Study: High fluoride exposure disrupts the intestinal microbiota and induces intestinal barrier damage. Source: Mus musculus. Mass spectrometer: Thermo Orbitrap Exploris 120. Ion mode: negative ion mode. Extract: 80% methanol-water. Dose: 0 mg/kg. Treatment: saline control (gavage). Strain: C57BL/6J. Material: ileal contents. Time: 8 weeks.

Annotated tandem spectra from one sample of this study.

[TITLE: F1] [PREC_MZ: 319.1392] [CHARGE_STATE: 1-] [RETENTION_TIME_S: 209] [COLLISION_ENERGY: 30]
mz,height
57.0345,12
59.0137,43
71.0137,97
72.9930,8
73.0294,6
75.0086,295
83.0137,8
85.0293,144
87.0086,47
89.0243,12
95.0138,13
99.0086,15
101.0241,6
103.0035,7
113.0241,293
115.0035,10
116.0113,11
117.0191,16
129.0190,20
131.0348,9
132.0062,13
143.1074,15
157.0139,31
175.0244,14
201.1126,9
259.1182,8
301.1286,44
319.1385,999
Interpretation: Ion formula C14H23O8-; adduct and structure open.
Peak formulas, by exact mass: 57.0345 C3H5O-; 59.0137 C2H3O2-; 71.0137 C3H3O2-; 75.0086 C2H3O3-; 85.0293 C4H5O2-; 87.0086 C3H3O3-; 95.0138 C5H3O2-; 99.0086 C4H3O3-; 113.0241 C5H5O3-; 117.0191 C4H5O4-; 129.0190 C5H5O4-; 143.1074 C8H15O2-; 157.0139 C6H5O5-; 175.0244 C6H7O6-; 301.1286 C14H21O7-; 319.1385 C14H23O8- precursor

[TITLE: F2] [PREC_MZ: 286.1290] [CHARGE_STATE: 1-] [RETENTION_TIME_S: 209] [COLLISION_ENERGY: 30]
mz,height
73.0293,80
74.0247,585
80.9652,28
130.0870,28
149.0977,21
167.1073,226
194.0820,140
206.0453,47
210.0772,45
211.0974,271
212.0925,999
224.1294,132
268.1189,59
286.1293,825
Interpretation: Ion formula C13H20NO6-; adduct and structure open. Class: Carboxylic acids and derivatives.
Peak formulas, by exact mass: 73.0293 C3H5O2-; 74.0247 C2H4NO2-; 167.1073 C10H15O2-; 194.0820 C10H12NO3-; 206.0453 C10H8NO4-; 210.0772 C10H12NO4-; 211.0974 C11H15O4-; 212.0925 C10H14NO4-; 224.1294 C12H18NO3-; 268.1189 C13H18NO5-; 286.1293 C13H20NO6- precursor

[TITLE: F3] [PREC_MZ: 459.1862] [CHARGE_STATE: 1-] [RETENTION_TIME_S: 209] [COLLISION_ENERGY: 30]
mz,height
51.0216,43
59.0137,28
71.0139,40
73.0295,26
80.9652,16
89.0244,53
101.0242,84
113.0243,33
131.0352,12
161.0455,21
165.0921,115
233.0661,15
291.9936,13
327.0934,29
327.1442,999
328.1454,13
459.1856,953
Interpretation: CC(CCc1ccc(O)cc1)OC1OC(COC2OCC(O)(CO)C2O)C(O)C(O)C1O or a close isomer (C21H32O11, [M-H]-). Class: Fatty Acyls.
Chance of each structure for C21H32O11 [M-H]-: CC(CCc1ccc(O)cc1)OC1OC(COC2OCC(O)(CO)C2O)C(O)C(O)C1O: 0.15; CC(CCc1ccc(O)cc1)OC1OC(COC2OCC(O)C(O)C2O)C(O)C(O)C1O: 0.13; CC(CCc1ccc(O)cc1)OC1OC(COC2OC(CO)C(O)C2O)C(O)C(O)C1O: 0.08; not listed: 0.64
Peak formulas, by exact mass: 89.0244 C3H5O3-; 101.0242 C4H5O3-; 165.0921 C10H13O2-; 327.1442 C16H23O7-; 459.1856 C21H31O11- precursor

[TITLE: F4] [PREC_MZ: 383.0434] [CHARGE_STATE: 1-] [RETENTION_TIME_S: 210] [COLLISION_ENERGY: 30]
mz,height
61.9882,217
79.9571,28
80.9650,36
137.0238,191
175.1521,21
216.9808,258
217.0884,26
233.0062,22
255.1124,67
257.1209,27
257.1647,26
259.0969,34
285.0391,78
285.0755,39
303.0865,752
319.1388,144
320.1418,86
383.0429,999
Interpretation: Ion formula C16H15O9S-; adduct and structure open. Class: Flavonoids.
Peak formulas, by exact mass: 80.9650 HO3S-; 137.0238 C7H5O3-; 216.9808 C7H5O6S-; 259.0969 C15H15O4-; 285.0391 C15H9O6-; 285.0755 C16H13O5-; 303.0865 C16H15O6-; 383.0429 C16H15O9S- precursor

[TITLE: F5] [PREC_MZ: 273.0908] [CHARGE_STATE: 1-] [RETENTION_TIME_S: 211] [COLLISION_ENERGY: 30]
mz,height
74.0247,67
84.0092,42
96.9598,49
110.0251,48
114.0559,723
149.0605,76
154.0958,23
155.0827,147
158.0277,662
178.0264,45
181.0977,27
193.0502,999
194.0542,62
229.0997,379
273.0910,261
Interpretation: Tentative composition C11H17N2O4S-.
Peak formulas, by exact mass: 74.0247 C2H4NO2-; 84.0092 C3H2NO2-; 96.9598 HO4S-; 110.0251 C5H4NO2-; 114.0559 C5H8NO2-; 149.0605 C9H9O2-; 155.0827 C7H11N2O2-; 158.0277 C6H8NO2S-; 193.0502 C10H9O4-; 273.0910 C11H17N2O4S- precursor

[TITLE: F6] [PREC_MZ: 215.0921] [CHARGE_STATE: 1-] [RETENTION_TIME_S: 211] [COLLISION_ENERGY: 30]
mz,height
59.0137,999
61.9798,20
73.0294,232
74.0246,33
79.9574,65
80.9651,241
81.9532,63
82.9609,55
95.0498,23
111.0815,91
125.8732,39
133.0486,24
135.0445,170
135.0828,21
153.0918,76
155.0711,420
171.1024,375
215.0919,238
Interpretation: Ion formula C10H15O5-; adduct and structure open.
Peak formulas, by exact mass: 59.0137 C2H3O2-; 73.0294 C3H5O2-; 111.0815 C7H11O-; 135.0445 C8H7O2-; 153.0918 C9H13O2-; 155.0711 C8H11O3-; 171.1024 C9H15O3-; 215.0919 C10H15O5- precursor

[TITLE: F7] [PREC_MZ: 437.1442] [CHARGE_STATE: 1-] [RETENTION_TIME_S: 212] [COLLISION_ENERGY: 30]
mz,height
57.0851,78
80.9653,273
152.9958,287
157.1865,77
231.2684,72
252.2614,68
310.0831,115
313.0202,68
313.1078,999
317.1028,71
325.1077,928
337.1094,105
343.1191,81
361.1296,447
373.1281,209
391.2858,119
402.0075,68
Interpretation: Ion formula C21H25O10-; adduct and structure open.
Peak formulas, by exact mass: 310.0831 C18H14O5-•; 313.0202 C12H9O10-; 313.1078 C18H17O5-; 317.1028 C17H17O6-; 325.1077 C19H17O5-; 361.1296 C19H21O7-; 373.1281 C20H21O7-

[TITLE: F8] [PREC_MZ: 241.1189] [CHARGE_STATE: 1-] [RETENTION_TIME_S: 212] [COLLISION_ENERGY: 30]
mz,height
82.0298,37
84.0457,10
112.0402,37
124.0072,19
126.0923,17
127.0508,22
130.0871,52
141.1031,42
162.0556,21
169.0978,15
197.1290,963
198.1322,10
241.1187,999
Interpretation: Ion formula C11H17N2O4-; adduct and structure open. Class: Carboxylic acids and derivatives.
Peak formulas, by exact mass: 130.0871 C6H12NO2-; 141.1031 C7H13N2O-; 197.1290 C10H17N2O2-; 241.1187 C11H17N2O4- precursor

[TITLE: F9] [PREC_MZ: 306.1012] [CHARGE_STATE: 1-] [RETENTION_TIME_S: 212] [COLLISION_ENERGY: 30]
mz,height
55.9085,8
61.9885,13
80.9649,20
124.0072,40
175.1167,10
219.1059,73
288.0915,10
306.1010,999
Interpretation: Ion formula C12H20NO6S-; adduct and structure open. Class: Fatty Acyls.
Peak formulas, by exact mass: 80.9649 HO3S-; 124.0072 C2H6NO3S-; 175.1167 C9H19OS-; 219.1059 C10H19O3S-; 288.0915 C12H18NO5S-; 306.1010 C12H20NO6S- precursor

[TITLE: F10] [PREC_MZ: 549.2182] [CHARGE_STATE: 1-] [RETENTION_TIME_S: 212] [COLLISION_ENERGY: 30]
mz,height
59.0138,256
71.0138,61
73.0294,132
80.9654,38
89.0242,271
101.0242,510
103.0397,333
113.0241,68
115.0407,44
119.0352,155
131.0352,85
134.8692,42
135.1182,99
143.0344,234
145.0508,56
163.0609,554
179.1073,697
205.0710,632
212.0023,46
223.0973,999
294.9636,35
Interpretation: Ion formula C24H37O14-; adduct and structure open.
Peak formulas, by exact mass: 59.0138 C2H3O2-; 71.0138 C3H3O2-; 73.0294 C3H5O2-; 89.0242 C3H5O3-; 101.0242 C4H5O3-; 103.0397 C4H7O3-; 113.0241 C5H5O3-; 115.0407 C5H7O3-; 119.0352 C4H7O4-; 131.0352 C5H7O4-; 135.1182 C10H15-; 143.0344 C6H7O4-; 145.0508 C6H9O4-; 163.0609 C6H11O5-; 179.1073 C11H15O2-; 205.0710 C8H13O6-; 223.0973 C12H15O4-

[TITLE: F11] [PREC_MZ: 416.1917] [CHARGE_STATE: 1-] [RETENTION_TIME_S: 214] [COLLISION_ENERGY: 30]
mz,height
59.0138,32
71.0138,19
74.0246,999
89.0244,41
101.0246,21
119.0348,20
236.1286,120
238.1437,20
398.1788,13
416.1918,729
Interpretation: Ion C19H30NO9-; neutral C19H31NO9, RDBE 5; structure open.
Peak formulas, by exact mass: 74.0246 C2H4NO2-; 89.0244 C3H5O3-; 236.1286 C13H18NO3-; 416.1918 C19H30NO9- precursor

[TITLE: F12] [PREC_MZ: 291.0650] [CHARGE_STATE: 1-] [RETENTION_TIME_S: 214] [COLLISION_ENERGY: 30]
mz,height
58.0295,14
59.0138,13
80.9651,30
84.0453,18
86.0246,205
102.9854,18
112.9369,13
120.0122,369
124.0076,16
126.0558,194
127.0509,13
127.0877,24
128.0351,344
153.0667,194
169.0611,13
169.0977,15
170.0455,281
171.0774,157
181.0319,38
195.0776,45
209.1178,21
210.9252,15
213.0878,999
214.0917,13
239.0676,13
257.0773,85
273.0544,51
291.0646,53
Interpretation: Ion formula C10H15N2O6S-; adduct and structure open. Class: Carboxylic acids and derivatives.
Peak formulas, by exact mass: 86.0246 C3H4NO2-; 120.0122 C3H6NO2S-; 126.0558 C6H8NO2-; 128.0351 C5H6NO3-; 153.0667 C7H9N2O2-; 170.0455 C7H8NO4-; 171.0774 C7H11N2O3-; 195.0776 C9H11N2O3-; 213.0878 C9H13N2O4-; 257.0773 C10H13N2O6-; 273.0544 C10H13N2O5S-; 291.0646 C10H15N2O6S- precursor

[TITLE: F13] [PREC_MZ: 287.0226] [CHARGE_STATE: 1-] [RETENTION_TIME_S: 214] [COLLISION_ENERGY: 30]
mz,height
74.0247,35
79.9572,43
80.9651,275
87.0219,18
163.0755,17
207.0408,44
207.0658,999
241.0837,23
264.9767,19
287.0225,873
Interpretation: Likely formula C11H12O7S ([M-H]-, ion C11H11O7S-).
Chance of each structure for C11H12O7S [M-H]-: O=C1CCC(Cc2ccc(OS(=O)(=O)O)c(O)c2)O1: 0.21; O=C1CCC(Cc2ccc(O)c(OS(=O)(=O)O)c2)O1: 0.12; not listed: 0.67
Peak formulas, by exact mass: 80.9651 HO3S-; 207.0658 C11H11O4-; 287.0225 C11H11O7S- precursor

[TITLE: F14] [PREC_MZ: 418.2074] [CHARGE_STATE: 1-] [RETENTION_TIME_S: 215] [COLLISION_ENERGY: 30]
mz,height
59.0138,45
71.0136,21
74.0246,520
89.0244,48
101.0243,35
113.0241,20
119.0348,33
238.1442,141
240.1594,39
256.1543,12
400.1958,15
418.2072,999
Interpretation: Likely formula C19H33NO9 ([M-H]-, ion C19H32NO9-).
Peak formulas, by exact mass: 59.0138 C2H3O2-; 74.0246 C2H4NO2-; 89.0244 C3H5O3-; 101.0243 C4H5O3-; 119.0348 C4H7O4-; 238.1442 C13H20NO3-; 240.1594 C13H22NO3-; 418.2072 C19H32NO9- precursor

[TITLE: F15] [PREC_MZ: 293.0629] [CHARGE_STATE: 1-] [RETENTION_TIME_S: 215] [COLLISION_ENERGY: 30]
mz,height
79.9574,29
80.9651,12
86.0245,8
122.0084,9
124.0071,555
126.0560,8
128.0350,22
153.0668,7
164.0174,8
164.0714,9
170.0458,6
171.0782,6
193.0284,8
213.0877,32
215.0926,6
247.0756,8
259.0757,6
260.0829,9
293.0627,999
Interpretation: Likely formula C10H18N2O4S2 ([M-H]-, ion C10H17N2O4S2-). Class: Carboxylic acids and derivatives.
Chance of each structure for C10H18N2O4S2 [M-H]-: CCC(C)C1=NC(C(=O)NCCS(=O)(=O)O)CS1: 0.41; not listed: 0.59
Peak formulas, by exact mass: 124.0071 C2H6NO3S-; 128.0350 C5H6NO3-; 213.0877 C9H13N2O4-; 293.0627 C10H17N2O4S2- precursor

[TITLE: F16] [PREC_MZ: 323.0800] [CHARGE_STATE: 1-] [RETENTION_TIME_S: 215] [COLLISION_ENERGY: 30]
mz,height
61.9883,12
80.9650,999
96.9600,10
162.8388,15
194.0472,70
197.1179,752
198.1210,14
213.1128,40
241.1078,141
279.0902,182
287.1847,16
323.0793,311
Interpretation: Likely formula C12H20O8S ([M-H]-, ion C12H19O8S-).
Peak formulas, by exact mass: 80.9650 HO3S-; 197.1179 C11H17O3-; 213.1128 C11H17O4-; 241.1078 C12H17O5-; 279.0902 C11H19O6S-; 323.0793 C12H19O8S- precursor

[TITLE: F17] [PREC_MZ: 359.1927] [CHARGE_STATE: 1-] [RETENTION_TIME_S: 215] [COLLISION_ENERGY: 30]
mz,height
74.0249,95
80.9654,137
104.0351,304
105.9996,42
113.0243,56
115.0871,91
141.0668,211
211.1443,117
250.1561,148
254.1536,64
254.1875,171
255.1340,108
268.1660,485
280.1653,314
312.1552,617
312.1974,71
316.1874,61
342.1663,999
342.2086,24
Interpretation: Likely formula C15H28N4O6 ([M-H]-, ion C15H27N4O6-). Class: Carboxylic acids and derivatives.
Peak formulas, by exact mass: 74.0249 C2H4NO2-; 104.0351 C3H6NO3-; 113.0243 C5H5O3-; 115.0871 C5H11N2O-; 141.0668 C6H9N2O2-; 211.1443 C11H19N2O2-; 250.1561 C13H20N3O2-; 254.1875 C13H24N3O2-; 255.1340 C12H19N2O4-; 268.1660 C13H22N3O3-; 280.1653 C14H22N3O3-; 312.1552 C14H22N3O5-; 316.1874 C14H26N3O5-; 342.1663 C15H24N3O6-

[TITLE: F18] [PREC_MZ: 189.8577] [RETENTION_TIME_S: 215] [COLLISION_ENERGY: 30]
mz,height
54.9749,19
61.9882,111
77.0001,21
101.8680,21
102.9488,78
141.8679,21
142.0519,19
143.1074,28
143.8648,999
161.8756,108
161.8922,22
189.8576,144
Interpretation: No confident match or formula.

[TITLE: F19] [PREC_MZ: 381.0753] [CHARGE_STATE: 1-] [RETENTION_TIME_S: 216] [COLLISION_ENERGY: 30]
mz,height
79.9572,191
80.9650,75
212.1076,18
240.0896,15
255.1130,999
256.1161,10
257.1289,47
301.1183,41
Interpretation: Best formula C16H18N2O7S as [M-H]-; not identified further.
Peak formulas, by exact mass: 80.9650 HO3S-; 255.1130 C15H15N2O2-; 257.1289 C15H17N2O2-; 301.1183 C16H17N2O4-

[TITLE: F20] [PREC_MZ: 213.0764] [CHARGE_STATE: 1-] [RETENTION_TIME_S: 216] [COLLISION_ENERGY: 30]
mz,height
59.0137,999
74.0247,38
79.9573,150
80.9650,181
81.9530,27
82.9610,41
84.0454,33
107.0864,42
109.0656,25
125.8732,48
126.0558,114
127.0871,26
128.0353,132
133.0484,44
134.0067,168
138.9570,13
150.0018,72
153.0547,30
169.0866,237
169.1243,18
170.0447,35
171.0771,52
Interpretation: Likely formula C10H14O5 ([M-H]-, ion C10H13O5-).
Peak formulas, by exact mass: 59.0137 C2H3O2-; 107.0864 C8H11-; 169.0866 C9H13O3-

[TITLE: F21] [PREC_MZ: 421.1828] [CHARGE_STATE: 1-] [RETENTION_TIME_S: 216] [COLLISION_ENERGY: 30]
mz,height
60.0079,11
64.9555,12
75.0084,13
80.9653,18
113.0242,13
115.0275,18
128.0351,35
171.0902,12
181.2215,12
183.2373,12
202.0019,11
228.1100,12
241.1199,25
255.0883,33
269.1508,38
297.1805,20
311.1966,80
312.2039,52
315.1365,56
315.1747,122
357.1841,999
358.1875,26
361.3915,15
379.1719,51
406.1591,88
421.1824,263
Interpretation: Not annotated.

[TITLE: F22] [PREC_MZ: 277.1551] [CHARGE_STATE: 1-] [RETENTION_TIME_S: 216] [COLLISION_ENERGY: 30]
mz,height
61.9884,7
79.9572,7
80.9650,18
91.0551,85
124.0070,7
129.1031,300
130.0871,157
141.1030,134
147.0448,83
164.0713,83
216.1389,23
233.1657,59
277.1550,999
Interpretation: H-Ile-Phe, CCC(C)C(N)C(=O)NC(Cc1ccccc1)C(=O)O or a close isomer (C15H22N2O3, [M-H]-). Class: Carboxylic acids and derivatives.
Peak formulas, by exact mass: 91.0551 C7H7-; 129.1031 C6H13N2O-; 130.0871 C6H12NO2-; 141.1030 C7H13N2O-; 147.0448 C9H7O2-; 164.0713 C9H10NO2-; 216.1389 C14H18NO-; 233.1657 C14H21N2O-; 277.1550 C15H21N2O3- precursor
